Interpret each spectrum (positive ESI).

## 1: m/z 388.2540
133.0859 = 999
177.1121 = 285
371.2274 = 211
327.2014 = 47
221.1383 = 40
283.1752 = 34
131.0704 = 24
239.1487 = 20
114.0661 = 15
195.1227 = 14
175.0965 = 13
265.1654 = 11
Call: [M+NH4]+ of C16H34O9: Octaethylene glycol, OCCOCCOCCOCCOCCOCCOCCOCCO. Class: Organooxygen compounds. It comes off at 137 s.
Structure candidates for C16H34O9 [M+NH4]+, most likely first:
  Octaethylene glycol, OCCOCCOCCOCCOCCOCCOCCOCCO: 0.92
  other: 0.08
Annotated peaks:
  371.2274: C16H35O9+ (loss of NH3)
  327.2014: C14H31O8+ from *OCCOCCOCCOCCOCCOCCOCCO
  177.1121: C8H17O4+ from *CCOCCOCCOCCO
  133.0859: C6H13O3+ from *CCOCCOCCO

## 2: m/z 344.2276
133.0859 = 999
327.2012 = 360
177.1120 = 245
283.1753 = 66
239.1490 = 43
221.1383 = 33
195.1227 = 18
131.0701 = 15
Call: [M+NH4]+ of C14H30O8: heptaethylene glycol, OCCOCCOCCOCCOCCOCCOCCO. Class: Organooxygen compounds. It comes off at 139 s.
Structure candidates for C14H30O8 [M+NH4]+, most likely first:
  heptaethylene glycol, OCCOCCOCCOCCOCCOCCOCCO: 0.99
  other: 0.01
Annotated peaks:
  327.2012: C14H31O8+ (loss of NH3)
  283.1753: C12H27O7+ from *OCCOCCOCCOCCOCCOCCO
  239.1490: C10H23O6+ from *OCCOCCOCCOCCOCCO
  177.1120: C8H17O4+ from *CCOCCOCCOCCO
  133.0859: C6H13O3+ from *CCOCCOCCO

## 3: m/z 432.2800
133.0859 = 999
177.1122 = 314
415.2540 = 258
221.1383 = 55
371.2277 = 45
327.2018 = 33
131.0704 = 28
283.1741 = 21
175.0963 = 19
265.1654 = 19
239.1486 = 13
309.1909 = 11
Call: [M+NH4]+ of C18H38O10: Nonaethylene glycol, OCCOCCOCCOCCOCCOCCOCCOCCOCCO. Class: Organooxygen compounds. It comes off at 146 s.
Structure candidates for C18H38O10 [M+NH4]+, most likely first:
  Nonaethylene glycol, OCCOCCOCCOCCOCCOCCOCCOCCOCCO: 0.92
  other: 0.08
Annotated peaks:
  415.2540: C18H39O10+ (loss of NH3)
  371.2277: C16H35O9+ from *OCCOCCOCCOCCOCCOCCOCCOCCO
  221.1383: C10H21O5+ from *CCOCCOCCOCCOCCO
  177.1122: C8H17O4+ from *CCOCCOCCOCCO
  133.0859: C6H13O3+ from *CCOCCOCCO

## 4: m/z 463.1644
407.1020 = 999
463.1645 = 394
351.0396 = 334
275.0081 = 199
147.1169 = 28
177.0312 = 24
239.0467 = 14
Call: No annotation. It comes off at 240 s.

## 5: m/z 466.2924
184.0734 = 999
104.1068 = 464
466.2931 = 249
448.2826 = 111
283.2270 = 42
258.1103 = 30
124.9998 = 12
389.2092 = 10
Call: Lipid: LPC 14:1 (C22H44NO7P, [M+H]+). Double-bond position and branching are not determined. It comes off at 309 s.
Annotated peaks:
  466.2931: C22H45NO7P+ precursor
  448.2826: C22H43NO6P+ (loss of H2O)
  283.2270: C17H31O3+
  184.0734: C5H15NO4P+
  104.1068: C5H14NO+

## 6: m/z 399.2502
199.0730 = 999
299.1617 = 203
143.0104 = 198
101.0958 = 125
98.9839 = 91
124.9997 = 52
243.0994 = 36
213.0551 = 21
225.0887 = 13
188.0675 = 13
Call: Tri(butoxyethyl)phosphate, C18H39O7P, [M+H]+, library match (level 2). SMILES CCCCOCCOP(=O)(OCCOCCCC)OCCOCCCC Stereochemistry is not determined. Belongs to Organic phosphoric acids and derivatives. It comes off at 359 s.
Annotated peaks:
  299.1617: C12H28O6P+ from *OP(=O)(OCCOCCCC)OCCOCCCC
  243.0994: C8H20O6P+
  225.0887: C8H18O5P+
  199.0730: C6H16O5P+
  143.0104: C2H8O5P+
  124.9997: C2H6O4P+
  101.0958: C6H13O+ from *CCOCCCC
  98.9839: H4O4P+

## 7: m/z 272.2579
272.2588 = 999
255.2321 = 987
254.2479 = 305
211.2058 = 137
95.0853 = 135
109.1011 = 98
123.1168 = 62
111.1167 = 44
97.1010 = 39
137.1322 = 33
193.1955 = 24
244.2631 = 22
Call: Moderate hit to Myristoyl Ethanolamide, CCCCCCCCCCCCCC(=O)NCCO; C16H33NO2 as [M+H]+. The formula is firmer than the structure. Lipid shorthand: NAE 14:0. Chain isomers are possible. Class: Organic nitrogen compounds > Organonitrogen compounds. It comes off at 438 s.
Annotated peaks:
  272.2588: C16H34NO2+ precursor
  255.2321: C16H31O2+ (loss of NH3)
  254.2479: C16H32NO+ (loss of H2O)
  211.2058: C14H27O+ (loss of C2H7NO)
  123.1168: C9H15+
  111.1167: C8H15+
  109.1011: C8H13+
  97.1010: C7H13+
  95.0853: C7H11+

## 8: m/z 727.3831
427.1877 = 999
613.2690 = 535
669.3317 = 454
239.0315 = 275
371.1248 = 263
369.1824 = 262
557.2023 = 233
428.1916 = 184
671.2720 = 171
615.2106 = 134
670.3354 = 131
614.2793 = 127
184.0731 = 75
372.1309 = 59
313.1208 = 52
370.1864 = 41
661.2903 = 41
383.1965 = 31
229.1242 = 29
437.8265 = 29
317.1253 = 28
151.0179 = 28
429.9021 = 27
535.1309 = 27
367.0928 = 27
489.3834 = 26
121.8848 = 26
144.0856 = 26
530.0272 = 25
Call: Unknown. It comes off at 524 s.

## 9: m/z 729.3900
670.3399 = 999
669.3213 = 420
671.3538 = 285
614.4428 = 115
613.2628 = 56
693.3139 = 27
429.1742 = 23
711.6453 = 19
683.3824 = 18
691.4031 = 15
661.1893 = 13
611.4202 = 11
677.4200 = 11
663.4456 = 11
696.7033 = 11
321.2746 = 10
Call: Unknown. It comes off at 537 s.

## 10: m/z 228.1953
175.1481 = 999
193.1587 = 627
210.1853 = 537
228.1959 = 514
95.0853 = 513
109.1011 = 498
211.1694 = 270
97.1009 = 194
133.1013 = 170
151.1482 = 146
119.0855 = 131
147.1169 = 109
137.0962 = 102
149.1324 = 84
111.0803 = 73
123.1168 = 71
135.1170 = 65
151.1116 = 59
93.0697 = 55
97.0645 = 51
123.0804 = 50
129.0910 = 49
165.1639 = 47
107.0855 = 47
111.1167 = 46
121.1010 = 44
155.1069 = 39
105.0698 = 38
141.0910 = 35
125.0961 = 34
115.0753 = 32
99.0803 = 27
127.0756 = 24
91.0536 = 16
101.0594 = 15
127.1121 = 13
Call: Ion formula C13H26NO2+; adduct and structure open. Class: Fatty Acyls. It comes off at 584 s.
Annotated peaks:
  228.1959: C13H26NO2+ precursor
  211.1694: C13H23O2+ (loss of NH3)
  210.1853: C13H24NO+ (loss of H2O)
  193.1587: C13H21O+ (loss of H2O + NH3)
  175.1481: C13H19+ (loss of 2 H2O + NH3)
  165.1639: C12H21+ (loss of CH5NO2)
  151.1482: C11H19+ (loss of C2H7NO2)
  151.1116: C10H15O+ (loss of C3H11NO)
  149.1324: C11H17+ (loss of C2H9NO2)
  147.1169: C11H15+ (loss of C2H11NO2)
  135.1170: C10H15+ (loss of C3H11NO2)
  133.1013: C10H13+ (loss of C3H13NO2)
  129.0910: C7H13O2+ (loss of C6H13N)
  123.1168: C9H15+
  123.0804: C8H11O+
  121.1010: C9H13+
  119.0855: C9H11+
  111.1167: C8H15+
  111.0803: C7H11O+
  109.1011: C8H13+
  107.0855: C8H11+
  97.1009: C7H13+
  97.0645: C6H9O+
  95.0853: C7H11+
  93.0697: C7H9+

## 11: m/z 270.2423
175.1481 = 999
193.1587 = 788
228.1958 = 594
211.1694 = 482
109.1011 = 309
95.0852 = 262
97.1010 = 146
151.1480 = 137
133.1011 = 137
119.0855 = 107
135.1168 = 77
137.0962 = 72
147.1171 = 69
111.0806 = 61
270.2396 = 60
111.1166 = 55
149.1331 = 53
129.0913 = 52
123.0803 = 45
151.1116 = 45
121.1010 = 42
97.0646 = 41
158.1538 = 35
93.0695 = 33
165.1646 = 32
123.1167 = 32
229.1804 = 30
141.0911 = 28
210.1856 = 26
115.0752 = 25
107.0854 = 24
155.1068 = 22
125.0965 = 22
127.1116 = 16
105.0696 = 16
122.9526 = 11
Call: Ion formula C16H32NO2+; adduct and structure open. It comes off at 587 s.
Annotated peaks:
  270.2396: C16H32NO2+ precursor
  228.1958: C13H26NO2+ (loss of C3H6)
  211.1694: C13H23O2+ (loss of C3H9N)
  193.1587: C13H21O+ (loss of C3H11NO)
  175.1481: C13H19+ (loss of C3H13NO2)
  151.1480: C11H19+
  147.1171: C11H15+
  137.0962: C9H13O+
  135.1168: C10H15+
  133.1011: C10H13+
  129.0913: C7H13O2+
  123.0803: C8H11O+
  121.1010: C9H13+
  119.0855: C9H11+
  111.1166: C8H15+
  111.0806: C7H11O+
  109.1011: C8H13+
  97.1010: C7H13+
  97.0646: C6H9O+
  95.0852: C7H11+

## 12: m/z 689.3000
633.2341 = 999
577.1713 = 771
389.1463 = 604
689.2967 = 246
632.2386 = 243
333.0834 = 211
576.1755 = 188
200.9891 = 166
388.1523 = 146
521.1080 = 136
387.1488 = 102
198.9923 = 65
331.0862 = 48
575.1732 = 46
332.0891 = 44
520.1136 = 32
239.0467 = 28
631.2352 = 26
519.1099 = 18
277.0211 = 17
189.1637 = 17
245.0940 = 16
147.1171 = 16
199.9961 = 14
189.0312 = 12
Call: Unassigned. It comes off at 607 s.

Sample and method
Species: Homo sapiens
Mass spectrometer: LTQ Velos ETD
Run details: method: lipidomics LC-MS/MS positive mode; clinical group: reference population (no known metabolic disease); material: cerebrospinal fluid
Title: Undiagnosed Disease Network Study Results, CSF lipidomics and metabolomics
Keywords: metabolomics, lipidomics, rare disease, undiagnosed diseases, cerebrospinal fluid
